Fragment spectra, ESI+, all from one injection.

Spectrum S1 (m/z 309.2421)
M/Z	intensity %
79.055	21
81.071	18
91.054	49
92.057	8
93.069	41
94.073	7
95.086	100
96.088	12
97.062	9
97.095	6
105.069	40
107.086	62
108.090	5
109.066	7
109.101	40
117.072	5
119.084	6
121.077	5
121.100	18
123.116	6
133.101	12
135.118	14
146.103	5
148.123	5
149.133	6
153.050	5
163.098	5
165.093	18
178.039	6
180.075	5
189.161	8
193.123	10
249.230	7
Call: Composition C19H33O3+; not identified further. This ion alone may not settle the call. Retention 7.5 min.
Peak formulas, by exact mass: 91.054 = C7H7+; 95.086 = C7H11+; 105.069 = C8H9+; 107.086 = C8H11+; 109.066 = C7H9O+; 109.101 = C8H13+; 123.116 = C9H15+ (loss of C10H18O3); 133.101 = C10H13+ (loss of C9H20O3); 149.133 = C11H17+ (loss of C8H16O3); 193.123 = C12H17O2+ (loss of C7H16O)

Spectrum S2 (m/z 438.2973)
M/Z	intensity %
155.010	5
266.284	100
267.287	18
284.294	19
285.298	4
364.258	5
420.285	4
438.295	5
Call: C21H44NO6P, seen as [M+H]+: LPE O-16:1. Belongs to ether lysophosphatidylethanolamine. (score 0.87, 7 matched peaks). Retention 7.5 min.
Peak formulas, by exact mass: 155.010 = C3H8O5P+; 266.284 = C18H36N+ (loss of C3H9O6P); 284.294 = C18H38NO+ (loss of C3H7O5P); 420.285 = C21H43NO5P+ (loss of H2O); 438.295 = C21H45NO6P+ precursor

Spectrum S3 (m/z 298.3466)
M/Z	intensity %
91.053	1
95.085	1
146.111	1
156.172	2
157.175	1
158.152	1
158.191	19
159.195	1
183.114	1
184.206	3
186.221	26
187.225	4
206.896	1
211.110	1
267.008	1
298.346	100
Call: Composition C20H44N+; not identified further. Likely class: Organonitrogen compounds. Retention 7.5 min.
Peak formulas, by exact mass: 158.191 = C10H24N+ (loss of C10H20); 184.206 = C12H26N+ (loss of C8H18); 186.221 = C12H28N+ (loss of C8H16); 298.346 = C20H44N+ precursor

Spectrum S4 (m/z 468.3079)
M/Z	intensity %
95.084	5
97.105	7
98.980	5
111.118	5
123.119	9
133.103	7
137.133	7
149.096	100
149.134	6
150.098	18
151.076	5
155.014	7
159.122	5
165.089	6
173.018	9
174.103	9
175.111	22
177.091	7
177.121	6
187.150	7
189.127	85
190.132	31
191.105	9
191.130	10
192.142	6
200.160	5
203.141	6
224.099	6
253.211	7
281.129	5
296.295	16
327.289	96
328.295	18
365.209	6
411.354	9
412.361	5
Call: [M+H]+ of LPE 17:0, C22H46NO7P (rule-based lipid annotation). Retention 7.5 min.
Peak formulas, by exact mass: 111.118 = C8H15+; 137.133 = C10H17+; 149.096 = C10H13O+; 175.111 = C12H15O+; 177.091 = C11H13O2+; 189.127 = C13H17O+; 296.295 = C19H38NO+ (loss of C3H9O6P); 327.289 = C20H39O3+ (loss of C2H8NO4P); 365.209 = C17H34O6P+ (loss of C5H13NO)

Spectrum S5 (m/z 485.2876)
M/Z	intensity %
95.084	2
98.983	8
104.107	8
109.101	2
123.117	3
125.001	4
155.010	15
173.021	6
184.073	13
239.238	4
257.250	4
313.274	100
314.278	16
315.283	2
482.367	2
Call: Level 3: C22H45O9P | [M+H]+ | LPG 16:0 or isomer. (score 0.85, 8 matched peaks). Retention 7.7 min.
Peak formulas, by exact mass: 109.101 = C8H13+; 155.010 = C3H8O5P+; 173.021 = C3H10O6P+; 239.238 = C16H31O+; 313.274 = C19H37O3+ (loss of C3H9O6P)

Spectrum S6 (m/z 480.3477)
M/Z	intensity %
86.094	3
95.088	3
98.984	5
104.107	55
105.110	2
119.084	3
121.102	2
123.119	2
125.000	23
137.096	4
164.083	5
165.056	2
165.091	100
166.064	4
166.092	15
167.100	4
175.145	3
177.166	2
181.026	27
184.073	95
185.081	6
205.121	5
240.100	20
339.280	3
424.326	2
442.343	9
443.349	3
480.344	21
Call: C24H51NO6P+; most likely C24H50NO6P as [M+H]+. No structure assigned. Retention 7.8 min.
Peak formulas, by exact mass: 98.984 = H4O4P+; 104.107 = C5H14NO+; 125.000 = C2H6O4P+; 137.096 = C9H13O+; 165.091 = C10H13O2+; 181.026 = C5H10O5P+; 184.073 = C5H15NO4P+; 240.100 = C8H19NO5P+; 480.344 = C24H51NO6P+ precursor

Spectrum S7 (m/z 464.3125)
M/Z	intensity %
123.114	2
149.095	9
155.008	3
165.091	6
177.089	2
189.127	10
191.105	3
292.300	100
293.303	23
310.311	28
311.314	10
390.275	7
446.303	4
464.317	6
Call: C23H47NO6P+; most likely C23H46NO6P as [M+H]+. No structure assigned. Likely class: Glycerophospholipids. Retention 7.9 min.
Peak formulas, by exact mass: 149.095 = C10H13O+; 165.091 = C10H13O2+; 189.127 = C13H17O+; 292.300 = C20H38N+ (loss of C3H9O6P); 310.311 = C20H40NO+ (loss of C3H7O5P); 390.275 = C20H41NO4P+ (loss of C3H6O2); 446.303 = C23H45NO5P+ (loss of H2O); 464.317 = C23H47NO6P+ precursor
Ranked candidates for C23H46NO6P [M+H]+: CCCCCC=CCC=CCCCCCCCCNCCOP(=O)(O)OCC(O)CO (in silico): 0.14; not listed: 0.86

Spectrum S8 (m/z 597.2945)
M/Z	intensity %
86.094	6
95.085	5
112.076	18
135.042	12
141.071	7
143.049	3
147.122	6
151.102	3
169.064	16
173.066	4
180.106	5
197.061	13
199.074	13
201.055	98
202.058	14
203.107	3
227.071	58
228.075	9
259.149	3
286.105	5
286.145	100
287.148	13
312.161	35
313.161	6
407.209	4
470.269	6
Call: C36H41N2O6+; most likely C36H40N2O6 as [M+H]+. No structure assigned. Likely class: Benzodioxoles. Retention 7.9 min.
Peak formulas, by exact mass: 95.085 = C7H11+; 112.076 = C6H10NO+; 169.064 = C12H9O+; 199.074 = C13H11O2+; 201.055 = C12H9O3+; 227.071 = C14H11O3+; 286.145 = C20H18N2+•; 312.161 = C22H20N2+•; 470.269 = C31H36NO3+ (loss of C5H5NO3)
Ranked candidates for C36H40N2O6 [M+H]+: O=C(C=CC1C(C=Cc2ccc3c(c2)OCO3)C(C=Cc2ccc3c(c2)OCO3)C1C(=O)N1CCCCC1)N1CCCCC1: 0.10; O=C(C=CC1C(C=Cc2ccc3c(c2)OCO3)C(C=CC(=O)N2CCCCC2)C1c1ccc2c(c1)OCO2)N1CCCCC1 (in silico): 0.08; Pipercyclobutanamide B, O=C(C=CC1C(C=CC=Cc2ccc3c(c2)OCO3)C(C(=O)N2CCCCC2)C1c1ccc2c(c1)OCO2)N1CCCCC1: 0.06; not listed: 0.76

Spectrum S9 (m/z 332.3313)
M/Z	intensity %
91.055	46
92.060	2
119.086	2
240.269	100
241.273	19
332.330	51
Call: [M]+ of C23H42N: Benzyl-dimethyl-tetradecylammonium, CCCCCCCCCCCCCC[N+](C)(C)Cc1ccccc1, or an isomer much like it. Likely class: Benzene and substituted derivatives. Retention 8.0 min.
Peak formulas, by exact mass: 91.055 = C7H7+; 240.269 = C16H34N+ (loss of C7H8); 332.330 = C23H42N+ precursor
Ranked candidates for C23H42N [M]+: Benzyl-dimethyl-tetradecylammonium, CCCCCCCCCCCCCC[N+](C)(C)Cc1ccccc1: 0.49; not listed: 0.51

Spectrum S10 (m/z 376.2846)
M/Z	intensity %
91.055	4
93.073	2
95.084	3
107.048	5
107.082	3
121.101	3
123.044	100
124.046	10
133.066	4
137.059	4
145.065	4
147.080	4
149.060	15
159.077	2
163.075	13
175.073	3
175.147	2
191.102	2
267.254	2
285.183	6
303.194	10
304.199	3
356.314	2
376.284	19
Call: Composition C23H38NO3+; not identified further. Retention 8.0 min.
Peak formulas, by exact mass: 107.048 = C7H7O+; 123.044 = C7H7O2+; 137.059 = C8H9O2+; 149.060 = C9H9O2+; 163.075 = C10H11O2+; 303.194 = C19H27O3+ (loss of C4H11N); 376.284 = C23H38NO3+ precursor

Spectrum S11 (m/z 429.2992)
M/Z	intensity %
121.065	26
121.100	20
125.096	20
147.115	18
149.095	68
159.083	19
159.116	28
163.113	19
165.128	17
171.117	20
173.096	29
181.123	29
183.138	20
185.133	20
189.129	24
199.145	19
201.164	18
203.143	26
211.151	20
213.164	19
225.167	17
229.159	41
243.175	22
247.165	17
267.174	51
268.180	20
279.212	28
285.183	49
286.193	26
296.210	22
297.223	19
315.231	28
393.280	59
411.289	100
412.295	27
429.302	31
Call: Composition C27H41O4+; not identified further. Retention 8.1 min.
Peak formulas, by exact mass: 121.065 = C8H9O+; 121.100 = C9H13+; 125.096 = C8H13O+; 149.095 = C10H13O+; 159.116 = C12H15+; 165.128 = C11H17O+; 171.117 = C13H15+; 173.096 = C12H13O+; 181.123 = C11H17O2+; 183.138 = C11H19O2+; 185.133 = C14H17+; 201.164 = C15H21+; 203.143 = C14H19O+; 213.164 = C16H21+; 229.159 = C16H21O+; 243.175 = C17H23O+ (loss of C10H18O3); 267.174 = C19H23O+ (loss of C8H18O3); 285.183 = C19H25O2+ (loss of C8H16O2); 286.193 = C19H26O2+•; 315.231 = C21H31O2+ (loss of C6H10O2); 393.280 = C27H37O2+ (loss of 2 H2O); 411.289 = C27H39O3+ (loss of H2O); 429.302 = C27H41O4+ precursor

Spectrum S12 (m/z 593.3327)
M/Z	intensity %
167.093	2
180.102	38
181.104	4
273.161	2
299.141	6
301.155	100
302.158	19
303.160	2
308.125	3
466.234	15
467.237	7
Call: C33H45N4O6+; most likely C33H44N4O6 as [M+H]+. No structure assigned. Likely class: Tetrapyrroles and derivatives. Retention 8.2 min.
Peak formulas, by exact mass: 180.102 = C10H14NO2+; 301.155 = C17H21N2O3+; 466.234 = C26H32N3O5+ (loss of C7H13NO)
Ranked candidates for C33H44N4O6 [M+H]+: Urobilinogen, CCC1=C(C)C(Cc2[nH]c(Cc3[nH]c(CC4NC(=O)C(C)=C4CC)c(C)c3CCC(=O)O)c(CCC(=O)O)c2C)NC1=O: 0.30; not listed: 0.70

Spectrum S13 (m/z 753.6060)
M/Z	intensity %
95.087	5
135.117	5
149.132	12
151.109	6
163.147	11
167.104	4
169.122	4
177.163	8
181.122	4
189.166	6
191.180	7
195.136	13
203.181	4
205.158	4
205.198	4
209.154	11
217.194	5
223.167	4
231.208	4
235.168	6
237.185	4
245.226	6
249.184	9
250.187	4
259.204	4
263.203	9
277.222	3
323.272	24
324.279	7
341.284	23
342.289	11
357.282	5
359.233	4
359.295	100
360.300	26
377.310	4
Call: Composition C48H81O6+; not identified further. Likely class: Steroids and steroid derivatives. Retention 8.4 min.
Peak formulas, by exact mass: 135.117 = C10H15+; 149.132 = C11H17+; 163.147 = C12H19+; 177.163 = C13H21+; 205.158 = C14H21O+; 209.154 = C13H21O2+; 235.168 = C15H23O2+; 237.185 = C15H25O2+; 245.226 = C18H29+; 249.184 = C16H25O2+; 323.272 = C24H35+; 341.284 = C24H37O+; 359.295 = C24H39O2+

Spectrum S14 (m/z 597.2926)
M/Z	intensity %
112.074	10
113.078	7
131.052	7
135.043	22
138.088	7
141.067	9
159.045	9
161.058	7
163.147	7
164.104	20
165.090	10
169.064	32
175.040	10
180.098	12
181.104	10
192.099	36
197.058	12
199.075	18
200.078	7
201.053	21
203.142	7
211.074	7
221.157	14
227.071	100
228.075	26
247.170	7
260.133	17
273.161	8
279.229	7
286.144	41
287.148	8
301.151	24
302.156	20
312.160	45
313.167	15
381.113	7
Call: C36H41N2O6+; most likely C36H40N2O6 as [M+H]+. No structure assigned. Retention 8.5 min.
Peak formulas, by exact mass: 135.043 = C8H7O2+; 163.147 = C12H19+; 169.064 = C12H9O+; 175.040 = C10H7O3+; 199.075 = C13H11O2+; 201.053 = C12H9O3+; 203.142 = C14H19O+; 211.074 = C14H11O2+; 227.071 = C14H11O3+; 247.170 = C16H23O2+; 273.161 = C16H21N2O2+; 286.144 = C17H20NO3+; 301.151 = C14H23NO6+•; 312.160 = C19H22NO3+; 313.167 = C19H23NO3+•; 381.113 = C25H17O4+
Ranked candidates for C36H40N2O6 [M+H]+: O=C(C1C=CC(C=Cc2ccc3c(c2)OCO3)C(C=Cc2ccc3c(c2)OCO3)C1C(=O)N1CCCCC1)N1CCCCC1: 0.07; Pipercyclobutanamide B, O=C(C=CC1C(C=CC=Cc2ccc3c(c2)OCO3)C(C(=O)N2CCCCC2)C1c1ccc2c(c1)OCO2)N1CCCCC1: 0.05; O=C(C=CC1C(C=Cc2ccc3c(c2)OCO3)C(C=Cc2ccc3c(c2)OCO3)C1C(=O)N1CCCCC1)N1CCCCC1: 0.04; O=C(C=CC1C(C=Cc2ccc3c(c2)OCO3)C(C=CC(=O)N2CCCCC2)C1c1ccc2c(c1)OCO2)N1CCCCC1 (in silico): 0.04; not listed: 0.80

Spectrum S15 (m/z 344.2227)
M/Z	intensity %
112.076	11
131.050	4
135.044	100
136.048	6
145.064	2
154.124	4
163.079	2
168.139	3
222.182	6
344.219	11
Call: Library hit: Piperolein B; C21H29NO3; [M+H]+; c12cc(C=CCCCCCCC(=O)N3CCCCC3)ccc1OCO2. Belongs to Benzodioxoles. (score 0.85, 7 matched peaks). Retention 8.6 min.
Peak formulas, by exact mass: 112.076 = C6H10NO+ (*C(=O)N1CCCCC1); 135.044 = C8H7O2+; 145.064 = C10H9O+ (loss of C11H21NO2); 344.219 = C21H30NO3+ precursor

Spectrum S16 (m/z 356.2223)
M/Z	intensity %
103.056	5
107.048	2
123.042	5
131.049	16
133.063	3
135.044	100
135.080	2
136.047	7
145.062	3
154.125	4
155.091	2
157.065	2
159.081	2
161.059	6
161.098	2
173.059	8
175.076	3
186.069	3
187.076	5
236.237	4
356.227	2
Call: Composition C22H30NO3+; not identified further. Likely class: Benzodioxoles. Retention 8.7 min.
Peak formulas, by exact mass: 131.049 = C9H7O+; 135.044 = C8H7O2+; 161.059 = C10H9O2+ (loss of C12H21NO); 173.059 = C11H9O2+ (loss of C11H21NO); 187.076 = C12H11O2+ (loss of C10H19NO)

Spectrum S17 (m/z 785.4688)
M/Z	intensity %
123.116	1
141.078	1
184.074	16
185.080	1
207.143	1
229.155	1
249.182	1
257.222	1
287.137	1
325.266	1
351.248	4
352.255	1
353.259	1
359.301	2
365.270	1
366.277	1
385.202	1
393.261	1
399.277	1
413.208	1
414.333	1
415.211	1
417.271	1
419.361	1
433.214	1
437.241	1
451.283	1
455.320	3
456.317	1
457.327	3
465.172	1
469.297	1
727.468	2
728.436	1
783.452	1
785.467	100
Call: Unknown. Retention 8.8 min.

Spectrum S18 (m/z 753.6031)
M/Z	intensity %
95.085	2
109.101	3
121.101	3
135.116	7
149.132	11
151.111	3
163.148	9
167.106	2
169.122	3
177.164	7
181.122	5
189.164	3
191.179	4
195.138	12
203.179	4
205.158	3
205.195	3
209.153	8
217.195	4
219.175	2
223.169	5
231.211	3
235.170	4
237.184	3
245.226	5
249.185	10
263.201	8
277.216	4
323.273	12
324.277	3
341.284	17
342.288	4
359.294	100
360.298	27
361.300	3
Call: Composition C48H81O6+; not identified further. Likely class: Steroids and steroid derivatives. Retention 8.9 min.
Peak formulas, by exact mass: 135.116 = C10H15+; 149.132 = C11H17+; 163.148 = C12H19+; 177.164 = C13H21+; 181.122 = C11H17O2+; 191.179 = C14H23+; 195.138 = C12H19O2+; 209.153 = C13H21O2+; 223.169 = C14H23O2+; 235.170 = C15H23O2+; 245.226 = C18H29+; 249.185 = C16H25O2+; 263.201 = C17H27O2+; 323.273 = C24H35+; 341.284 = C24H37O+; 359.294 = C24H39O2+

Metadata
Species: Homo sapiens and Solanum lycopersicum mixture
Acquired on: maXis
Study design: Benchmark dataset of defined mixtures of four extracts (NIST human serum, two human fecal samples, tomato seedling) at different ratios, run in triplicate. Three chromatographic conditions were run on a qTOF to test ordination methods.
Sample metadata: extract: 70/30 methanol/water, SPE Oasis HLB; serum percent: 0; material: mixture of human serum (NIST SRM 1950), human fecal extracts and tomato seedling extract
Study: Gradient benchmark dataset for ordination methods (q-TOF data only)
